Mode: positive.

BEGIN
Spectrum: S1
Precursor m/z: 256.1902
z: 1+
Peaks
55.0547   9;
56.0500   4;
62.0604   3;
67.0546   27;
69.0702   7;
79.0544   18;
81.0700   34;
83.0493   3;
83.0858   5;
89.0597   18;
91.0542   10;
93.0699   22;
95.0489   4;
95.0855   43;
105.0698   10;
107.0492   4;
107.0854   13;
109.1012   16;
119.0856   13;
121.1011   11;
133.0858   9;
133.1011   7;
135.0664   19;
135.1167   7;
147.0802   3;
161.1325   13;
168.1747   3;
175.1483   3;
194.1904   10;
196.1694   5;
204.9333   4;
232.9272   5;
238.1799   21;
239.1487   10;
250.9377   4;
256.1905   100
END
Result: The ion is C14H26NO3+. (p = 1.00). Elutes at 138 s.
Peak assignments: 256.1905 precursor; 238.1799 C14H24NO2+ (loss of H2O); 196.1694 C12H22NO+ (loss of C2H4O2); 194.1904 C13H24N+ (loss of CH2O3); 175.1483 C13H19+ (loss of CH7NO3); 168.1747 C11H22N+ (loss of C3H4O3); 161.1325 C12H17+ (loss of C2H9NO3); 135.1167 C10H15+ (loss of C4H11NO3); 133.1011 C10H13+ (loss of C4H13NO3); 121.1011 C9H13+ (loss of C5H13NO3); 119.0856 C9H11+ (loss of C5H15NO3); 109.1012 C8H13+ (loss of C6H13NO3); 107.0854 C8H11+ (loss of C6H15NO3); 107.0492 C7H7O+ (loss of C7H19NO2); 105.0698 C8H9+ (loss of C6H17NO3); 95.0855 C7H11+ (loss of C7H15NO3); 95.0489 C6H7O+ (loss of C8H19NO2); 93.0699 C7H9+ (loss of C7H17NO3); 91.0542 C7H7+ (loss of C7H19NO3); 83.0858 C6H11+ (loss of C8H15NO3); 83.0493 C5H7O+ (loss of C9H19NO2); 81.0700 C6H9+ (loss of C8H17NO3); 79.0544 C6H7+ (loss of C8H19NO3); 69.0702 C5H9+ (loss of C9H17NO3); 67.0546 C5H7+ (loss of C9H19NO3); 55.0547 C4H7+

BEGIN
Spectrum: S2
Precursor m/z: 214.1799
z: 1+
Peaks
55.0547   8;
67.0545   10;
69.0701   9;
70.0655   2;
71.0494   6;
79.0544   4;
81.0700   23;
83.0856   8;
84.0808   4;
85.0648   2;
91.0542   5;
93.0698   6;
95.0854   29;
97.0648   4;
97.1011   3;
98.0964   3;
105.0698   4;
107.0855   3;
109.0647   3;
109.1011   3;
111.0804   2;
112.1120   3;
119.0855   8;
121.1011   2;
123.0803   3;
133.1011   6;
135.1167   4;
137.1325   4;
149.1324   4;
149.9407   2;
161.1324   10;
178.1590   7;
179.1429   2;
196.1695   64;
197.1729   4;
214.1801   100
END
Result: C12H24NO2+; most likely C12H23NO2 as [M+H]+. No structure assigned. (p = 0.83). Elutes at 138 s.
Peak assignments: 214.1801 precursor; 196.1695 C12H22NO+ (loss of H2O); 178.1590 C12H20N+ (loss of 2 H2O); 161.1324 C12H17+ (loss of 2 H2O + NH3); 149.1324 C11H17+ (loss of CH7NO2); 137.1325 C10H17+ (loss of C2H7NO2); 135.1167 C10H15+ (loss of C2H9NO2); 133.1011 C10H13+ (loss of C2H11NO2); 119.0855 C9H11+ (loss of C3H13NO2); 112.1120 C7H14N+ (loss of C5H10O2); 109.1011 C8H13+ (loss of C4H11NO2); 109.0647 C7H9O+ (loss of C5H15NO); 107.0855 C8H11+ (loss of C4H13NO2); 105.0698 C8H9+ (loss of C4H15NO2); 98.0964 C6H12N+ (loss of C6H12O2); 97.1011 C7H13+ (loss of C5H11NO2); 97.0648 C6H9O+ (loss of C6H15NO); 95.0854 C7H11+ (loss of C5H13NO2); 93.0698 C7H9+ (loss of C5H15NO2); 91.0542 C7H7+ (loss of C5H17NO2); 84.0808 C5H10N+ (loss of C7H14O2); 83.0856 C6H11+ (loss of C6H13NO2); 81.0700 C6H9+ (loss of C6H15NO2); 79.0544 C6H7+ (loss of C6H17NO2); 71.0494 C4H7O+ (loss of C8H17NO); 69.0701 C5H9+ (loss of C7H15NO2); 67.0545 C5H7+ (loss of C7H17NO2); 55.0547 C4H7+ (loss of C8H17NO2)

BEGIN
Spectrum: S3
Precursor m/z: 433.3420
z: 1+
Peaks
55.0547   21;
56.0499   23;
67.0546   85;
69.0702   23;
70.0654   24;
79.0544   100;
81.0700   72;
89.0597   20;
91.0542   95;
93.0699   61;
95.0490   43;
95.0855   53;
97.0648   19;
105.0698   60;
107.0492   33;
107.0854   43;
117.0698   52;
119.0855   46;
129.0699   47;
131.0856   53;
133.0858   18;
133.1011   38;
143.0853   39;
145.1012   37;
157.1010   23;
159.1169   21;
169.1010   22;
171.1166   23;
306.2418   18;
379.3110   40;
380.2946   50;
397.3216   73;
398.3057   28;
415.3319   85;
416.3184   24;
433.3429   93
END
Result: The ion is C26H45N2O3+. (p = 0.99). Elutes at 139 s.
Peak assignments: 433.3429 precursor; 415.3319 C26H43N2O2+ (loss of H2O); 398.3057 C26H40NO2+ (loss of H2O + NH3); 397.3216 C26H41N2O+ (loss of 2 H2O); 380.2946 C26H38NO+ (loss of 2 H2O + NH3); 379.3110 C26H39N2+ (loss of 3 H2O); 306.2418 C19H32NO2+ (loss of C7H13NO); 171.1166 C13H15+; 169.1010 C13H13+; 159.1169 C12H15+; 157.1010 C12H13+; 145.1012 C11H13+; 143.0853 C11H11+; 133.1011 C10H13+; 131.0856 C10H11+; 129.0699 C10H9+; 119.0855 C9H11+; 117.0698 C9H9+; 107.0854 C8H11+; 107.0492 C7H7O+; 105.0698 C8H9+; 97.0648 C6H9O+; 95.0855 C7H11+; 95.0490 C6H7O+; 93.0699 C7H9+; 91.0542 C7H7+; 81.0700 C6H9+; 79.0544 C6H7+; 70.0654 C4H8N+; 69.0702 C5H9+; 67.0546 C5H7+; 56.0499 C3H6N+; 55.0547 C4H7+

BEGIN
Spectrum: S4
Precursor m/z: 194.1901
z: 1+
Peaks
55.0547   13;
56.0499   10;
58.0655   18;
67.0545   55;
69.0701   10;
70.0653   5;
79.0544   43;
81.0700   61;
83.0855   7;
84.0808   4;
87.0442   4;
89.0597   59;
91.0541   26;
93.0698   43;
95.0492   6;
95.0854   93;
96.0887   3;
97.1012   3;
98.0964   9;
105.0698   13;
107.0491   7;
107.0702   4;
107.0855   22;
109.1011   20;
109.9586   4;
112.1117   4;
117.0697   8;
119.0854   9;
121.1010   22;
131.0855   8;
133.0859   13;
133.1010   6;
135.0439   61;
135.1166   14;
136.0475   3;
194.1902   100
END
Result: The ion is C13H24N+. (p = 0.99). Elutes at 143 s.
Peak assignments: 194.1902 precursor; 135.1166 C10H15+ (loss of C3H9N); 121.1010 C9H13+ (loss of C4H11N); 112.1117 C7H14N+ (loss of C6H10); 109.1011 C8H13+ (loss of C5H11N); 107.0855 C8H11+ (loss of C5H13N); 105.0698 C8H9+ (loss of C5H15N); 98.0964 C6H12N+ (loss of C7H12); 95.0854 C7H11+ (loss of C6H13N); 93.0698 C7H9+ (loss of C6H15N); 91.0541 C7H7+ (loss of C6H17N); 84.0808 C5H10N+ (loss of C8H14); 83.0855 C6H11+ (loss of C7H13N); 81.0700 C6H9+ (loss of C7H15N); 79.0544 C6H7+ (loss of C7H17N); 70.0653 C4H8N+ (loss of C9H16); 69.0701 C5H9+ (loss of C8H15N); 67.0545 C5H7+ (loss of C8H17N); 58.0655 C3H8N+ (loss of C10H16); 56.0499 C3H6N+ (loss of C10H18); 55.0547 C4H7+ (loss of C9H17N)

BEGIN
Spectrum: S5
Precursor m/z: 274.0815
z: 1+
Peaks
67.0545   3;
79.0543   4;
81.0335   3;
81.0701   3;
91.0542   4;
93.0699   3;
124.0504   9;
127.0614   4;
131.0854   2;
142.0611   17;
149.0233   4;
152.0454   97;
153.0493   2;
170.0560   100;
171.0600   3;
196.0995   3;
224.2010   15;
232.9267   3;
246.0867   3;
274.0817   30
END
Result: C13H12N3O4+; most likely C13H11N3O4 as [M+H]+. No structure assigned. Class: Benzodioxoles. (p = 0.96). Elutes at 143 s.
Peak assignments: 274.0817 precursor; 170.0560 C6H8N3O3+ (loss of C7H4O); 152.0454 C6H6N3O2+ (loss of C7H6O2); 142.0611 C5H8N3O2+ (loss of C8H4O2); 124.0504 C5H6N3O+ (loss of C8H6O3)

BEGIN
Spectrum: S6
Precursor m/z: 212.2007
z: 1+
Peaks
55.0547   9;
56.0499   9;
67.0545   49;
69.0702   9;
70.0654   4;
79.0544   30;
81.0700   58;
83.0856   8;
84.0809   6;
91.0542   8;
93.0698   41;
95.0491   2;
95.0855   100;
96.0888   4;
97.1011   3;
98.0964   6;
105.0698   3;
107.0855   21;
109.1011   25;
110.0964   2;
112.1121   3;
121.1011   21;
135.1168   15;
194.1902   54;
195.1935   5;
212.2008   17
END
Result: C13H26NO+; most likely C13H25NO as [M+H]+. No structure assigned. (p = 0.92). Elutes at 146 s.
Peak assignments: 212.2008 precursor; 194.1902 C13H24N+ (loss of H2O); 135.1168 C10H15+ (loss of C3H11NO); 109.1011 C8H13+ (loss of C5H13NO); 107.0855 C8H11+ (loss of C5H15NO); 98.0964 C6H12N+ (loss of C7H14O); 95.0855 C7H11+ (loss of C6H15NO); 93.0698 C7H9+ (loss of C6H17NO); 91.0542 C7H7+ (loss of C6H19NO); 84.0809 C5H10N+ (loss of C8H16O); 83.0856 C6H11+ (loss of C7H15NO); 81.0700 C6H9+ (loss of C7H17NO); 79.0544 C6H7+ (loss of C7H19NO); 69.0702 C5H9+ (loss of C8H17NO); 67.0545 C5H7+ (loss of C8H19NO); 56.0499 C3H6N+ (loss of C10H20O); 55.0547 C4H7+ (loss of C9H19NO)

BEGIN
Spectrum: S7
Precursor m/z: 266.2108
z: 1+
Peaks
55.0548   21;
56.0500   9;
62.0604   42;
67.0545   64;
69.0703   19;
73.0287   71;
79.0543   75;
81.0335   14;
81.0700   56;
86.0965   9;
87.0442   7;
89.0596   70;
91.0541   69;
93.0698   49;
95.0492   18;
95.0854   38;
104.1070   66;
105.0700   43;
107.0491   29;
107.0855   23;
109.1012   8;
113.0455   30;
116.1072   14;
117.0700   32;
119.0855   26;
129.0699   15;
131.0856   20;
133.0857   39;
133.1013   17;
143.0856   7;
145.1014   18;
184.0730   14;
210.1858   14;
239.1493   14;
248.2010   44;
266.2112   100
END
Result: NAE 14:3, C16H27NO2, [M+H]+; N-acylethanolamine by its class-specific fragments. Double-bond position and branching are not determined. Elutes at 146 s.
Peak assignments: 266.2112 precursor; 248.2010 C16H26NO+ (loss of H2O); 210.1858 C13H24NO+ (loss of C3H4O); 145.1014 C11H13+ (loss of C5H15NO2); 143.0856 C11H11+ (loss of C5H17NO2); 133.1013 C10H13+ (loss of C6H15NO2); 131.0856 C10H11+ (loss of C6H17NO2); 129.0699 C10H9+ (loss of C6H19NO2); 119.0855 C9H11+ (loss of C7H17NO2); 117.0700 C9H9+ (loss of C7H19NO2); 116.1072 C6H14NO+ (loss of C10H14O); 109.1012 C8H13+ (loss of C8H15NO2); 107.0855 C8H11+ (loss of C8H17NO2); 107.0491 C7H7O+ (loss of C9H21NO); 105.0700 C8H9+ (loss of C8H19NO2); 95.0854 C7H11+ (loss of C9H17NO2); 95.0492 C6H7O+ (loss of C10H21NO); 93.0698 C7H9+ (loss of C9H19NO2); 91.0541 C7H7+ (loss of C9H21NO2); 87.0442 C4H7O2+ (loss of C12H21N); 81.0700 C6H9+ (loss of C10H19NO2); 81.0335 C5H5O+ (loss of C11H23NO); 79.0543 C6H7+ (loss of C10H21NO2); 73.0287 C3H5O2+ (loss of C13H23N); 69.0703 C5H9+ (loss of C11H19NO2); 67.0545 C5H7+ (loss of C11H21NO2); 62.0604 C2H8NO+; 56.0500 C3H6N+; 55.0548 C4H7+

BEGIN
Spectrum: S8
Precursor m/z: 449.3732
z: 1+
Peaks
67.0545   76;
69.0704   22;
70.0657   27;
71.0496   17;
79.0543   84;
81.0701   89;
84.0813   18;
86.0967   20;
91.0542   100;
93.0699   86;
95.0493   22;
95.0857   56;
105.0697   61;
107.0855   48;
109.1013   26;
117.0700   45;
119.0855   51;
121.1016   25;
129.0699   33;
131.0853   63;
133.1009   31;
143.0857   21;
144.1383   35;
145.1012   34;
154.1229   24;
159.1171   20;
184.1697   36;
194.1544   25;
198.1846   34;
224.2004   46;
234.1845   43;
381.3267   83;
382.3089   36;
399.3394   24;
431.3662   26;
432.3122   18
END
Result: Best formula C27H48N2O3 as [M+H]+; not identified further. Elutes at 148 s.
Peak assignments: 382.3089 C26H40NO+ (loss of CH9NO2); 381.3267 C26H41N2+ (loss of CH8O3); 234.1845 C15H24NO+; 224.2004 C14H26NO+; 198.1846 C12H24NO+; 194.1544 C12H20NO+; 184.1697 C11H22NO+; 159.1171 C12H15+; 154.1229 C9H16NO+; 145.1012 C11H13+; 144.1383 C8H18NO+; 143.0857 C11H11+; 133.1009 C10H13+; 131.0853 C10H11+; 129.0699 C10H9+; 121.1016 C9H13+; 119.0855 C9H11+; 117.0700 C9H9+; 109.1013 C8H13+; 107.0855 C8H11+; 105.0697 C8H9+; 95.0857 C7H11+; 95.0493 C6H7O+; 93.0699 C7H9+; 91.0542 C7H7+; 86.0967 C5H12N+; 84.0813 C5H10N+; 81.0701 C6H9+; 79.0543 C6H7+; 71.0496 C4H7O+; 70.0657 C4H8N+; 69.0704 C5H9+; 67.0545 C5H7+

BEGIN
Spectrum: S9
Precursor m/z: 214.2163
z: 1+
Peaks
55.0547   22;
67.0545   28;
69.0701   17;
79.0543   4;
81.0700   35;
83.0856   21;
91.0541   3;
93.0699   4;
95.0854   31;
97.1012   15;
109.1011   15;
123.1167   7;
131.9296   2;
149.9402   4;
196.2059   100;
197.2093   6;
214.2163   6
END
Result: C13H28NO+; most likely C13H27NO as [M+H]+. No structure assigned. (p = 0.99). Elutes at 153 s.
Peak assignments: 214.2163 precursor; 196.2059 C13H26N+ (loss of H2O); 109.1011 C8H13+ (loss of C5H15NO); 97.1012 C7H13+ (loss of C6H15NO); 95.0854 C7H11+ (loss of C6H17NO); 83.0856 C6H11+ (loss of C7H17NO); 81.0700 C6H9+ (loss of C7H19NO); 79.0543 C6H7+ (loss of C7H21NO); 69.0701 C5H9+ (loss of C8H19NO); 67.0545 C5H7+ (loss of C8H21NO); 55.0547 C4H7+ (loss of C9H21NO)

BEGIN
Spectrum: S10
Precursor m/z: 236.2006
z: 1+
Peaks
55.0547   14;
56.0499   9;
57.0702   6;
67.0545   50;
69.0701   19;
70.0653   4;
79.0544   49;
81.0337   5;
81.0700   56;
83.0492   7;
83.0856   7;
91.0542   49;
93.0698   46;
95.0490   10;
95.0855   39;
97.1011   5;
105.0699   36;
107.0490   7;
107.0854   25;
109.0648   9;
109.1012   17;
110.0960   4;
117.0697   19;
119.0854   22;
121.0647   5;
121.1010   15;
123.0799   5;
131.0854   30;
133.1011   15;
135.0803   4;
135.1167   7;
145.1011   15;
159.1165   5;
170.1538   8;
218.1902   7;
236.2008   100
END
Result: The ion is C15H26NO+. (p = 0.99). Elutes at 153 s.
Peak assignments: 236.2008 precursor; 218.1902 C15H24N+ (loss of H2O); 170.1538 C10H20NO+ (loss of C5H6); 159.1165 C12H15+ (loss of C3H11NO); 135.1167 C10H15+ (loss of C5H11NO); 135.0803 C9H11O+ (loss of C6H15N); 133.1011 C10H13+ (loss of C5H13NO); 123.0799 C8H11O+ (loss of C7H15N); 121.1010 C9H13+ (loss of C6H13NO); 121.0647 C8H9O+ (loss of C7H17N); 119.0854 C9H11+ (loss of C6H15NO); 117.0697 C9H9+ (loss of C6H17NO); 110.0960 C7H12N+ (loss of C8H14O); 109.1012 C8H13+ (loss of C7H13NO); 109.0648 C7H9O+ (loss of C8H17N); 107.0854 C8H11+ (loss of C7H15NO); 107.0490 C7H7O+ (loss of C8H19N); 105.0699 C8H9+ (loss of C7H17NO); 97.1011 C7H13+ (loss of C8H13NO); 95.0855 C7H11+ (loss of C8H15NO); 95.0490 C6H7O+ (loss of C9H19N); 93.0698 C7H9+ (loss of C8H17NO); 91.0542 C7H7+ (loss of C8H19NO); 83.0856 C6H11+ (loss of C9H15NO); 83.0492 C5H7O+ (loss of C10H19N); 81.0700 C6H9+ (loss of C9H17NO); 81.0337 C5H5O+ (loss of C10H21N); 79.0544 C6H7+ (loss of C9H19NO); 70.0653 C4H8N+ (loss of C11H18O); 69.0701 C5H9+ (loss of C10H17NO); 67.0545 C5H7+ (loss of C10H19NO); 57.0702 C4H9+ (loss of C11H17NO); 56.0499 C3H6N+ (loss of C12H20O); 55.0547 C4H7+ (loss of C11H19NO)

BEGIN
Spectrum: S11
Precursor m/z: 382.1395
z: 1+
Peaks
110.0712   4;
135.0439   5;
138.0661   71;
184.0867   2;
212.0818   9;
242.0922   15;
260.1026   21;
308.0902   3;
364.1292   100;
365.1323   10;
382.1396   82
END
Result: C20H20N3O5+; most likely C20H19N3O5 as [M+H]+. No structure assigned. Class: Benzodioxoles. (p = 0.99). Elutes at 154 s.
Peak assignments: 382.1396 precursor; 364.1292 C20H18N3O4+ (loss of H2O); 260.1026 C13H14N3O3+ (loss of C7H6O2); 242.0922 C13H12N3O2+ (loss of C7H8O3); 212.0818 C12H10N3O+ (loss of C8H10O4); 138.0661 C6H8N3O+; 135.0439 C8H7O2+

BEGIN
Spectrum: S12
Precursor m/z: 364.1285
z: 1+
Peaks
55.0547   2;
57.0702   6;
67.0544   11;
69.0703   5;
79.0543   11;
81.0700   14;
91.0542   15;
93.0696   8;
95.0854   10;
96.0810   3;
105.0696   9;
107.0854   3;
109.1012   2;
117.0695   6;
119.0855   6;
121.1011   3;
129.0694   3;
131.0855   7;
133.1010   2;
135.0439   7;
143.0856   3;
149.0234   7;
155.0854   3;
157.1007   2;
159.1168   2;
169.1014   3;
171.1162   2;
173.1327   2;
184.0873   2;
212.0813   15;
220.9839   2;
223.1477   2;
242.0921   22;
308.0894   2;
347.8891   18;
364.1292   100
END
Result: The ion is C20H18N3O4+. This ion alone may not settle the call. (p = 0.97). Elutes at 154 s.
Peak assignments: 364.1292 precursor; 242.0921 C13H12N3O2+ (loss of C7H6O2); 212.0813 C12H10N3O+ (loss of C8H8O3); 184.0873 C11H10N3+ (loss of C9H8O4); 169.1014 C13H13+ (loss of C7H5N3O4); 157.1007 C12H13+; 155.0854 C12H11+; 149.0234 C8H5O3+; 143.0856 C11H11+; 135.0439 C8H7O2+; 133.1010 C10H13+; 131.0855 C10H11+; 129.0694 C10H9+; 119.0855 C9H11+; 117.0695 C9H9+; 107.0854 C8H11+; 105.0696 C8H9+; 96.0810 C6H10N+; 95.0854 C7H11+; 93.0696 C7H9+; 91.0542 C7H7+; 81.0700 C6H9+; 79.0543 C6H7+; 69.0703 C5H9+; 67.0544 C5H7+; 57.0702 C4H9+; 55.0547 C4H7+

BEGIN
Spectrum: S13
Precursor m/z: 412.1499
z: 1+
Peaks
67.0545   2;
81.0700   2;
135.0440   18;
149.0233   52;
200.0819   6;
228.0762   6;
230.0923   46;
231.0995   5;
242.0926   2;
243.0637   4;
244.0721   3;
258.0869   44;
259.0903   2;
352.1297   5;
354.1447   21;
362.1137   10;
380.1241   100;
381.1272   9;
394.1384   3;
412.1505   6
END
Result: C21H22N3O6+ fits the precursor and fragments; [M+H]+ of C21H21N3O6. Structure not assigned. Elutes at 154 s.
Peak assignments: 412.1505 precursor; 380.1241 C20H18N3O5+ (loss of CH4O); 362.1137 C20H16N3O4+ (loss of CH6O2); 354.1447 C19H20N3O4+ (loss of C2H2O2); 352.1297 C19H18N3O4+ (loss of C2H4O2); 258.0869 C13H12N3O3+ (loss of C8H10O3); 230.0923 C12H12N3O2+ (loss of C9H10O4); 228.0762 C12H10N3O2+ (loss of C9H12O4); 200.0819 C11H10N3O+; 149.0233 C8H5O3+; 135.0440 C8H7O2+

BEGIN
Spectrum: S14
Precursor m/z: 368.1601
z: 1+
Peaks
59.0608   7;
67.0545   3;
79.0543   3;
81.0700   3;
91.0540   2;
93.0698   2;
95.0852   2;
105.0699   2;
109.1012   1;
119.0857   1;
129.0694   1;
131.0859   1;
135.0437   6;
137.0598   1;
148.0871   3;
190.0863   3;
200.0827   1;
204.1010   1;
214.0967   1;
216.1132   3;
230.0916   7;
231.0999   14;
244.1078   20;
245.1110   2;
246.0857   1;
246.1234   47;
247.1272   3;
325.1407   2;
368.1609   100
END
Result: C20H22N3O4+; most likely C20H21N3O4 as [M+H]+. No structure assigned. Class: Benzodioxoles. (p = 0.94). Elutes at 156 s.
Peak assignments: 368.1609 precursor; 246.1234 C13H16N3O2+ (loss of C7H6O2); 244.1078 C13H14N3O2+ (loss of C7H8O2); 231.0999 C12H13N3O2+•; 230.0916 C12H12N3O2+ (loss of C8H10O2); 216.1132 C12H14N3O+ (loss of C8H8O3); 190.0863 C11H12NO2+ (loss of C9H10N2O2); 148.0871 C8H10N3+; 135.0437 C8H7O2+; 105.0699 C8H9+; 95.0852 C7H11+; 93.0698 C7H9+; 91.0540 C7H7+; 81.0700 C6H9+; 79.0543 C6H7+; 67.0545 C5H7+; 59.0608 C2H7N2+

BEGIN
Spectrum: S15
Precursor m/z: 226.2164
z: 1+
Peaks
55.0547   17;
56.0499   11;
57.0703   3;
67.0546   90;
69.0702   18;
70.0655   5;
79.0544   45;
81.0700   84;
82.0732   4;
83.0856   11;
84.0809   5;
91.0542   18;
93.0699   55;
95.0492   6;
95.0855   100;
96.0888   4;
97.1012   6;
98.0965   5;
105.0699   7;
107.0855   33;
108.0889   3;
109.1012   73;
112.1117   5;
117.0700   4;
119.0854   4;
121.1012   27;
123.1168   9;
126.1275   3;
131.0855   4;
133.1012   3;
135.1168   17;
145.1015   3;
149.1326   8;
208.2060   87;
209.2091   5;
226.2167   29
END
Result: C14H28NO+; most likely C14H27NO as [M+H]+. No structure assigned. (p = 0.80). Elutes at 158 s.
Peak assignments: 226.2167 precursor; 208.2060 C14H26N+ (loss of H2O); 149.1326 C11H17+ (loss of C3H11NO); 123.1168 C9H15+ (loss of C5H13NO); 121.1012 C9H13+ (loss of C5H15NO); 119.0854 C9H11+ (loss of C5H17NO); 112.1117 C7H14N+ (loss of C7H14O); 109.1012 C8H13+ (loss of C6H15NO); 107.0855 C8H11+ (loss of C6H17NO); 105.0699 C8H9+ (loss of C6H19NO); 98.0965 C6H12N+ (loss of C8H16O); 97.1012 C7H13+ (loss of C7H15NO); 95.0855 C7H11+ (loss of C7H17NO); 95.0492 C6H7O+ (loss of C8H21N); 93.0699 C7H9+ (loss of C7H19NO); 91.0542 C7H7+ (loss of C7H21NO); 84.0809 C5H10N+ (loss of C9H18O); 83.0856 C6H11+ (loss of C8H17NO); 81.0700 C6H9+ (loss of C8H19NO); 79.0544 C6H7+ (loss of C8H21NO); 70.0655 C4H8N+ (loss of C10H20O); 69.0702 C5H9+ (loss of C9H19NO); 67.0546 C5H7+ (loss of C9H21NO); 56.0499 C3H6N+ (loss of C11H22O); 55.0547 C4H7+ (loss of C10H21NO)

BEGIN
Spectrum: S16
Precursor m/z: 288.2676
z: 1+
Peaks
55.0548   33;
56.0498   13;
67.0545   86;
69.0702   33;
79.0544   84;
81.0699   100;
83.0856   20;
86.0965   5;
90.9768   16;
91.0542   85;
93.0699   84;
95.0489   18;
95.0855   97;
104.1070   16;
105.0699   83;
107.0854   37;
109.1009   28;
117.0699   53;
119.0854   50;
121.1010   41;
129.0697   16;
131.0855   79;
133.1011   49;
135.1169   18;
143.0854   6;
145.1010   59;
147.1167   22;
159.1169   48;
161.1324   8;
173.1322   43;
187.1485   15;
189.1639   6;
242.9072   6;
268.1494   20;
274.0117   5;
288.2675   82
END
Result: The ion is C20H34N+. (p = 0.99). Elutes at 161 s.
Structure candidates for C20H33N [M+H]+, most likely first: icosa-5,8,11,14,17-pentaen-1-amine, CCC=CCC=CCC=CCC=CCC=CCCCCN: 25%; not listed: 75%
Peak assignments: 288.2675 precursor; 189.1639 C14H21+ (loss of C6H13N); 187.1485 C14H19+ (loss of C6H15N); 173.1322 C13H17+ (loss of C7H17N); 161.1324 C12H17+ (loss of C8H17N); 159.1169 C12H15+ (loss of C8H19N); 147.1167 C11H15+ (loss of C9H19N); 145.1010 C11H13+ (loss of C9H21N); 143.0854 C11H11+ (loss of C9H23N); 135.1169 C10H15+ (loss of C10H19N); 133.1011 C10H13+ (loss of C10H21N); 131.0855 C10H11+ (loss of C10H23N); 129.0697 C10H9+ (loss of C10H25N); 121.1010 C9H13+ (loss of C11H21N); 119.0854 C9H11+ (loss of C11H23N); 117.0699 C9H9+ (loss of C11H25N); 109.1009 C8H13+ (loss of C12H21N); 107.0854 C8H11+ (loss of C12H23N); 105.0699 C8H9+ (loss of C12H25N); 95.0855 C7H11+ (loss of C13H23N); 93.0699 C7H9+ (loss of C13H25N); 91.0542 C7H7+ (loss of C13H27N); 86.0965 C5H12N+; 83.0856 C6H11+; 81.0699 C6H9+; 79.0544 C6H7+; 69.0702 C5H9+; 67.0545 C5H7+; 56.0498 C3H6N+; 55.0548 C4H7+

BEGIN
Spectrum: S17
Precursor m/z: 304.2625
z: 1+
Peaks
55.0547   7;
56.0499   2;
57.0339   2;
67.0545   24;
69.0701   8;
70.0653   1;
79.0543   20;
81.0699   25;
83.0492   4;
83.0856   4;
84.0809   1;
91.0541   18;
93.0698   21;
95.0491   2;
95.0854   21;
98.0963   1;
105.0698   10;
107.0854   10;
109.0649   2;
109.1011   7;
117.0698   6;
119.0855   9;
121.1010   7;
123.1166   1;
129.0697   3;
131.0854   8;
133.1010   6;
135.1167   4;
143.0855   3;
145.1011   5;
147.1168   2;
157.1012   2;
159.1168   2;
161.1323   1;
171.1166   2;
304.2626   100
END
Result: The ion is C20H34NO+. (p = 1.00). Elutes at 162 s.
Peak assignments: 304.2626 precursor; 161.1323 C12H17+ (loss of C8H17NO); 159.1168 C12H15+ (loss of C8H19NO); 157.1012 C12H13+ (loss of C8H21NO); 147.1168 C11H15+ (loss of C9H19NO); 145.1011 C11H13+ (loss of C9H21NO); 143.0855 C11H11+ (loss of C9H23NO); 135.1167 C10H15+ (loss of C10H19NO); 133.1010 C10H13+ (loss of C10H21NO); 131.0854 C10H11+ (loss of C10H23NO); 129.0697 C10H9+ (loss of C10H25NO); 123.1166 C9H15+ (loss of C11H19NO); 121.1010 C9H13+ (loss of C11H21NO); 119.0855 C9H11+ (loss of C11H23NO); 117.0698 C9H9+ (loss of C11H25NO); 109.1011 C8H13+ (loss of C12H21NO); 109.0649 C7H9O+ (loss of C13H25N); 107.0854 C8H11+ (loss of C12H23NO); 105.0698 C8H9+ (loss of C12H25NO); 98.0963 C6H12N+; 95.0854 C7H11+; 95.0491 C6H7O+; 93.0698 C7H9+; 91.0541 C7H7+; 84.0809 C5H10N+; 83.0856 C6H11+; 83.0492 C5H7O+; 81.0699 C6H9+; 79.0543 C6H7+; 70.0653 C4H8N+; 69.0701 C5H9+; 67.0545 C5H7+; 57.0339 C3H5O+; 56.0499 C3H6N+; 55.0547 C4H7+

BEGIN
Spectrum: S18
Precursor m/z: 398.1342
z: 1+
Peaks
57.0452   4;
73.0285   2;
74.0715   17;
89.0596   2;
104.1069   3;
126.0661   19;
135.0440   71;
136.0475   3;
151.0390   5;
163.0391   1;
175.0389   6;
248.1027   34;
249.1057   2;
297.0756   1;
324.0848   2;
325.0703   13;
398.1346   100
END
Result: C20H20N3O6+ fits the precursor and fragments; [M+H]+ of C20H19N3O6. Structure not assigned. Elutes at 162 s.
Peak assignments: 398.1346 precursor; 325.0703 C18H13O6+ (loss of C2H7N3); 248.1027 C12H14N3O3+ (loss of C8H6O3); 175.0389 C10H7O3+; 151.0390 C8H7O3+; 135.0440 C8H7O2+; 126.0661 C5H8N3O+; 57.0452 C2H5N2+

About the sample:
Source given for the study: environmental samples
Acquired on: Q Exactive
Preparation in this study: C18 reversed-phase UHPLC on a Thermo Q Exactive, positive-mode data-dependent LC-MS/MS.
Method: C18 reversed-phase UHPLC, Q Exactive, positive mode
Title: EMP 500 Metabolomics
Repository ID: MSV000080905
